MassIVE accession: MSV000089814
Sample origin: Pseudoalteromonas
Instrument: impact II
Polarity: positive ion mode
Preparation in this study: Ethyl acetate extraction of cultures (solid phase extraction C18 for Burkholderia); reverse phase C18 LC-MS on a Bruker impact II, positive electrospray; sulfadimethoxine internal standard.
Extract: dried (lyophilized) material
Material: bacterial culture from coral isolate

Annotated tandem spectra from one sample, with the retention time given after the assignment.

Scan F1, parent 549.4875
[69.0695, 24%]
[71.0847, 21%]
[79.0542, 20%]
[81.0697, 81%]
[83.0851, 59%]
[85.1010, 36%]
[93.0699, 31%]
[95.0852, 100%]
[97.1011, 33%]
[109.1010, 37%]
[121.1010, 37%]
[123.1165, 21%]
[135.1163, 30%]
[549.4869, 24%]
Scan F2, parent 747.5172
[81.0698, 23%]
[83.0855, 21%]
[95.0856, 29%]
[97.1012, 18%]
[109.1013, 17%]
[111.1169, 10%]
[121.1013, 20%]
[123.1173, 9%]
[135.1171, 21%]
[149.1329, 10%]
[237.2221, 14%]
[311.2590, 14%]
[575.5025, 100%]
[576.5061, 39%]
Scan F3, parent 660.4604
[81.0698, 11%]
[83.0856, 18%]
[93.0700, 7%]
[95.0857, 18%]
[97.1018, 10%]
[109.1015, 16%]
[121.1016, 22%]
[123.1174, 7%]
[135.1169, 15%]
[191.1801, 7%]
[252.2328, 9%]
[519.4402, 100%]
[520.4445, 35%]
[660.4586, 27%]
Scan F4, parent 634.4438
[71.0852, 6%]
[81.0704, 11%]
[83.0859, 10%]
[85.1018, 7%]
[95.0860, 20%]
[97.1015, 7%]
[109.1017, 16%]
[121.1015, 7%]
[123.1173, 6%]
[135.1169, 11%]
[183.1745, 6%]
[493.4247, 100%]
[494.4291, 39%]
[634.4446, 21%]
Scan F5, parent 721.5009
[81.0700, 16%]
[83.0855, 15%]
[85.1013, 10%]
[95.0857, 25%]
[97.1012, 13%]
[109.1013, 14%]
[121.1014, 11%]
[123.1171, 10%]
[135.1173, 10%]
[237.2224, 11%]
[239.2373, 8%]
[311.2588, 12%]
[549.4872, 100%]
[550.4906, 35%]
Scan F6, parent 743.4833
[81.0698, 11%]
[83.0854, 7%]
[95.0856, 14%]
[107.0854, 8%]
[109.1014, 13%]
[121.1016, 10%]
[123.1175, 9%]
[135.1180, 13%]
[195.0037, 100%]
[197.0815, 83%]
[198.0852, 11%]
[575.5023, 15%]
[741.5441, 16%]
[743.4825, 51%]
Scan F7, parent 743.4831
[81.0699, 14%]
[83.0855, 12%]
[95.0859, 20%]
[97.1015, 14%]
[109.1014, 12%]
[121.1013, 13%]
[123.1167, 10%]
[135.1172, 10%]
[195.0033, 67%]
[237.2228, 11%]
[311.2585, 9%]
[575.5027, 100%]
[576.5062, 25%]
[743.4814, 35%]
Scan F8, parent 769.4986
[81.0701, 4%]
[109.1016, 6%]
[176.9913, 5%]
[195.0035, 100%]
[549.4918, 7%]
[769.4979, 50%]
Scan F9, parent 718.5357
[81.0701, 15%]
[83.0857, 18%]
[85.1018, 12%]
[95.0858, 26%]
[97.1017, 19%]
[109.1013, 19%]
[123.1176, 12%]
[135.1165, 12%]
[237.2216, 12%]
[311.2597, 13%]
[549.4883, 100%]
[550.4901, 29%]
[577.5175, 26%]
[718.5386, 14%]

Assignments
F1 (549.4875): C35H65O4+; most likely C35H66O5 as [M+H-H2O]+. No structure assigned. Likely class: Glycerolipids. RT = 23.9 min.
Peaks:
- 69.0695 = C5H9+
- 71.0847 = C5H11+
- 79.0542 = C6H7+
- 81.0697 = C6H9+
- 83.0851 = C6H11+
- 85.1010 = C6H13+
- 93.0699 = C7H9+
- 95.0852 = C7H11+
- 97.1011 = C7H13+
- 109.1010 = C8H13+
- 121.1010 = C9H13+
- 123.1165 = C9H15+
- 135.1163 = C10H15+
- 549.4869 = C35H65O4+ precursor
F2 (747.5172): Tentative composition C40H76O10P+. RT = 19.3 min.
Peaks:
- 81.0698 = C6H9+
- 83.0855 = C6H11+
- 95.0856 = C7H11+
- 97.1012 = C7H13+
- 109.1013 = C8H13+
- 111.1169 = C8H15+
- 121.1013 = C9H13+
- 123.1173 = C9H15+
- 135.1171 = C10H15+
- 149.1329 = C11H17+
- 237.2221 = C16H29O+
- 311.2590 = C19H35O3+
- 575.5025 = C37H67O4+ loss of C3H9O6P
F3 (660.4604): phosphatidylethanolamine; PE 30:2; C35H66NO8P; [M+H]+. RT = 19.3 min.
Peaks:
- 81.0698 = C6H9+
- 83.0856 = C6H11+
- 93.0700 = C7H9+
- 95.0857 = C7H11+
- 97.1018 = C7H13+
- 109.1015 = C8H13+
- 121.1016 = C9H13+
- 123.1174 = C9H15+
- 135.1169 = C10H15+
- 191.1801 = C14H23+
- 252.2328 = C16H30NO+
- 519.4402 = C33H59O4+ loss of C2H8NO4P
- 660.4586 = C35H67NO8P+ precursor
F4 (634.4438): phosphatidylethanolamine; PE 28:1; C33H64NO8P; [M+H]+. RT = 19.0 min.
Peaks:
- 71.0852 = C5H11+
- 81.0704 = C6H9+
- 83.0859 = C6H11+
- 85.1018 = C6H13+
- 95.0860 = C7H11+
- 97.1015 = C7H13+
- 109.1017 = C8H13+
- 121.1015 = C9H13+
- 123.1173 = C9H15+
- 135.1169 = C10H15+
- 183.1745 = C12H23O+
- 493.4247 = C31H57O4+ loss of C2H8NO4P
- 634.4446 = C33H65NO8P+ precursor
F5 (721.5009): C38H74O10P+; most likely C38H73O10P as [M+H]+. No structure assigned. Likely class: Glycerophospholipids. Confidence 0.95. RT = 19.0 min.
Peaks:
- 81.0700 = C6H9+
- 83.0855 = C6H11+
- 85.1013 = C6H13+
- 95.0857 = C7H11+
- 97.1012 = C7H13+
- 109.1013 = C8H13+
- 121.1014 = C9H13+
- 123.1171 = C9H15+
- 135.1173 = C10H15+
- 237.2224 = C16H29O+
- 239.2373 = C16H31O+
- 311.2588 = C19H35O3+
- 549.4872 = C35H65O4+ loss of C3H9O6P
F6 (743.4833): C38H73NaO10P+; most likely C38H73O10P as [M+Na]+. No structure assigned. Likely class: Glycerophospholipids. Confidence 0.94. RT = 20.5 min.
Peaks:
- 81.0698 = C6H9+
- 83.0854 = C6H11+
- 95.0856 = C7H11+
- 107.0854 = C8H11+
- 109.1014 = C8H13+
- 121.1016 = C9H13+
- 123.1175 = C9H15+
- 195.0037 = C3H9NaO6P+
- 197.0815 = C10H13O4+
- 743.4825 = C38H73NaO10P+ precursor
F7 (743.4831): C38H73NaO10P+; most likely C38H73O10P as [M+Na]+. No structure assigned. Likely class: Glycerophospholipids. RT = 19.1 min.
Peaks:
- 81.0699 = C6H9+
- 83.0855 = C6H11+
- 95.0859 = C7H11+
- 97.1015 = C7H13+
- 109.1014 = C8H13+
- 121.1013 = C9H13+
- 123.1167 = C9H15+
- 135.1172 = C10H15+
- 195.0033 = C3H9NaO6P+
- 311.2585 = C19H35O3+
- 743.4814 = C38H73NaO10P+ precursor
F8 (769.4986): Tentative composition C40H75NaO10P+. RT = 19.1 min.
Peaks:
- 81.0701 = C6H9+
- 109.1016 = C8H13+
- 195.0035 = C3H9NaO6P+
- 769.4979 = C40H75NaO10P+ precursor
F9 (718.5357): C39H77NO8P+; most likely C39H76NO8P as [M+H]+. No structure assigned. Likely class: Glycerophospholipids. RT = 19.9 min.
Candidates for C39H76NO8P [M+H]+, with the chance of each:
- 30% CCCCCCC=CCCCCCCCC(=O)OC(COC(=O)CCCCCCCCCCCCCCC)COP(=O)(O)OCCN(C)C
- 4% CCCCCCC=CCCCCCCCCCC(=O)OC(COC(=O)CCCCCCCCCCCCC)COP(=O)(O)OCCN(C)C
- 3% CCCCCCC=CCCCCCCCCCC(=O)OCC(COP(=O)(O)OCCN(C)C)OC(=O)CCCCCCCCCCCCC
- 63% not listed
Peaks:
- 81.0701 = C6H9+
- 83.0857 = C6H11+
- 85.1018 = C6H13+
- 95.0858 = C7H11+
- 97.1017 = C7H13+
- 109.1013 = C8H13+
- 123.1176 = C9H15+
- 135.1165 = C10H15+
- 237.2216 = C16H29O+
- 311.2597 = C22H33N+•
- 549.4883 = C35H65O4+ loss of C4H12NO4P
- 577.5175 = C37H69O4+ loss of C2H8NO4P
- 718.5386 = C39H77NO8P+ precursor
